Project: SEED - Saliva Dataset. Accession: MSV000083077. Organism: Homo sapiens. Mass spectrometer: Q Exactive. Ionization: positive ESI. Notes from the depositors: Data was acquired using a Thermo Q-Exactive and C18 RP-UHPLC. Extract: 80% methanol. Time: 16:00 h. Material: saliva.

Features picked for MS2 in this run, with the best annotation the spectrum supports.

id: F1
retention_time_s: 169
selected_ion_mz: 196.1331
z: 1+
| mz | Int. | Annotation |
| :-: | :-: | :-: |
| 60.0448 | 6 | C2H6NO+ |
| 109.0649 | 28 | C7H9O+ |
| 109.1013 | 10 | C8H13+ |
| 119.0858 | 2 |  |
| 136.1122 | 10 | C9H14N+ |
| 137.0962 | 49 | C9H13O+ |
| 138.0998 | 3 |  |
| 154.1227 | 100 | C9H16NO+ |
| 155.1263 | 5 |  |
| 196.1329 | 7 | C11H18NO2+ precursor |
END
Composition C11H18NO2+; not identified further.

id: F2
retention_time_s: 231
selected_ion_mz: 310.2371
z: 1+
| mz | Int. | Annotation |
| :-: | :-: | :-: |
| 68.0498 | 3 |  |
| 85.0284 | 9 | C4H5O2+ |
| 108.0442 | 3 | C6H6NO+ |
| 156.0114 | 14 |  |
| 156.0768 | 18 |  |
| 192.1378 | 3 | C12H18NO+ |
| 264.2315 | 3 | C17H30NO+ |
| 292.2266 | 67 | C18H30NO2+ |
| 293.2311 | 3 |  |
| 310.2371 | 100 | C18H32NO3+ precursor |
END
Composition C18H32NO3+; not identified further. Another ion of the same compound would help confirm this.

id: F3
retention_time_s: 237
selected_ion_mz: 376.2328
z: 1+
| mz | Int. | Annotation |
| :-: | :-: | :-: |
| 70.0654 | 6 |  |
| 87.0451 | 6 | C4H7O2+ |
| 89.0597 | 84 | C4H9O2+ |
| 93.0699 | 11 | C7H9+ |
| 121.0648 | 100 | C8H9O+ |
| 133.0856 | 46 | C6H13O3+ |
| 165.0906 | 60 | C10H13O2+ |
| 177.1117 | 10 | C8H17O4+ |
| 209.1174 | 13 |  |
| 359.2072 | 11 | C18H31O7+ |
END
Composition C18H34NO7+; not identified further. Likely class: Phenol ethers.

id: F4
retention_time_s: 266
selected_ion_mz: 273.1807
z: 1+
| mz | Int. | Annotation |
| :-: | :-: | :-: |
| 67.0545 | 5 | C5H7+ |
| 95.0858 | 7 | C7H11+ |
| 109.1010 | 25 | C8H13+ |
| 119.0854 | 19 | C9H11+ |
| 136.1122 | 94 | C9H14N+ |
| 143.9426 | 5 |  |
| 154.1227 | 6 | C9H16NO+ |
| 196.1329 | 100 | C11H18NO2+ |
| 214.1437 | 18 | C11H20NO3+ |
| 222.9858 | 5 |  |
END
Ion C13H25N2O4+, likely [M+NH4]+ of C13H21NO4; structure open.

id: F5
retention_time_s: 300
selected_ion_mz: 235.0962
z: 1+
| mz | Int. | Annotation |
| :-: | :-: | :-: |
| 59.0497 | 69 | C3H7O+ |
| 71.0495 | 34 | C4H7O+ |
| 81.0337 | 27 | C5H5O+ |
| 85.0283 | 14 | C4H5O2+ |
| 87.0442 | 59 | C4H7O2+ |
| 99.0441 | 43 | C5H7O2+ |
| 105.0336 | 100 | C7H5O+ |
| 109.0286 | 16 | C6H5O2+ |
| 141.0549 | 17 | C7H9O3+ |
| 235.0966 | 25 | C13H15O4+ precursor |
END
Composition C13H15O4+; not identified further.

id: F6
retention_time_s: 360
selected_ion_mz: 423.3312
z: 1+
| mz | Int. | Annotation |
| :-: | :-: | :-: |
| 57.0704 | 39 | C4H9+ |
| 59.0496 | 41 | C3H7O+ |
| 71.0858 | 47 | C5H11+ |
| 83.0857 | 12 | C6H11+ |
| 85.1013 | 51 | C6H13+ |
| 89.0598 | 100 | C4H9O2+ |
| 99.1167 | 4 | C7H15+ |
| 115.1120 | 6 | C7H15O+ |
| 133.0860 | 52 | C6H13O3+ |
| 177.1121 | 9 | C8H17O4+ |
END
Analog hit: Laureth-5 | CCCCCCCCCCCCOCCOCCOCCOCCOCCO | [M+H]+ | delta +15.9949 | +O. That gives C22H46O7 ([M+H]+). Suggests an extra oxygen (hydroxylated or oxidized form). The scaffold is a hypothesis.

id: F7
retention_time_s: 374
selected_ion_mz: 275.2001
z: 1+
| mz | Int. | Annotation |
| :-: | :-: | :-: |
| 81.0702 | 11 | C6H9+ |
| 88.0760 | 10 |  |
| 91.0542 | 10 | C7H7+ |
| 93.0701 | 11 | C7H9+ |
| 105.0698 | 16 | C8H9+ |
| 107.0855 | 14 | C8H11+ |
| 133.1013 | 34 | C10H13+ |
| 147.1165 | 14 | C11H15+ |
| 149.0965 | 15 | C10H13O+ |
| 275.2004 | 100 | C18H27O2+ precursor |
END
Composition C18H27O2+; not identified further. Likely class: Fatty Acyls.

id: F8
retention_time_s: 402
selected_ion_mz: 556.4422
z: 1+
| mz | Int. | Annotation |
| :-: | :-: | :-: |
| 57.0704 | 8 | C4H9+ |
| 59.0496 | 100 | C3H7O+ |
| 89.0597 | 21 | C4H9O2+ |
| 93.1085 | 4 |  |
| 115.1115 | 13 | C7H15O+ |
| 117.0913 | 8 | C6H13O2+ |
| 133.0860 | 7 | C6H13O3+ |
| 173.1537 | 22 | C10H21O2+ |
| 233.0461 | 4 |  |
| 304.0097 | 4 |  |
END
Ion C28H62NO9+, likely [M+NH4]+ of C28H58O9; structure open. Likely class: Organooxygen compounds.
Possible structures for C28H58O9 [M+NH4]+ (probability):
0.49 CCCCOCC(C)OCC(C)OCC(C)OCC(C)OCC(C)OCC(C)OCC(C)OCC(C)O
0.08 CCCCOC(C)COC(C)COC(C)COC(C)COC(C)COC(C)COC(C)COC(C)CO
0.43 something else

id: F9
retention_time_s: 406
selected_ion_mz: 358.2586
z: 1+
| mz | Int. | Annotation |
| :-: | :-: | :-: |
| 55.0184 | 13 | C3H3O+ |
| 73.0285 | 10 | C3H5O2+ |
| 84.0445 | 26 | C4H6NO+ |
| 100.0393 | 46 | C4H6NO2+ |
| 102.0548 | 71 | C4H8NO2+ |
| 158.1175 | 41 | C8H16NO2+ |
| 172.0604 | 100 | C7H10NO4+ |
| 218.1382 | 31 | C10H20NO4+ |
| 228.1229 | 48 | C11H18NO4+ |
| 284.1847 | 14 | C15H26NO4+ |
END
Ion C19H36NO5+, likely [M+H]+ of C19H35NO5; structure open. Likely class: Carboxylic acids and derivatives.

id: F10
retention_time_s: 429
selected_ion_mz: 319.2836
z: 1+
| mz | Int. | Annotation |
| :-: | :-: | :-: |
| 57.0703 | 26 | C4H9+ |
| 71.0858 | 17 | C5H11+ |
| 85.1013 | 21 | C6H13+ |
| 89.0598 | 100 |  |
| 133.0859 | 9 |  |
| 144.9834 | 4 |  |
| 151.0966 | 22 | C6H15O4+ |
| 254.8423 | 5 |  |
END
Neutral formula C18H38O4 ([M+H]+); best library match Triethylene Glycol Monododecyl Ether, SMILES CCCCCCCCCCCCOCCOCCOCCO. Chain isomers are possible.

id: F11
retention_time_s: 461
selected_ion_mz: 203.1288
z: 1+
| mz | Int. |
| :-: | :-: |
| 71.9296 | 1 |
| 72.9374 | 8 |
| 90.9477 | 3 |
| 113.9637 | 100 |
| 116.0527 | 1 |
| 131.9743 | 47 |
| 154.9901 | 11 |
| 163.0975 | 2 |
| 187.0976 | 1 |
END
No annotation.

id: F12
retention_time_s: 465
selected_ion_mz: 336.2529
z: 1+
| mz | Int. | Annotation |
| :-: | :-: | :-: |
| 62.9435 | 1 |  |
| 80.9480 | 2 |  |
| 224.1284 | 57 | C12H18NO3+ |
| 307.7358 | 2 |  |
| 336.2533 | 100 | C20H34NO3+ precursor |
END
Composition C20H34NO3+; not identified further.
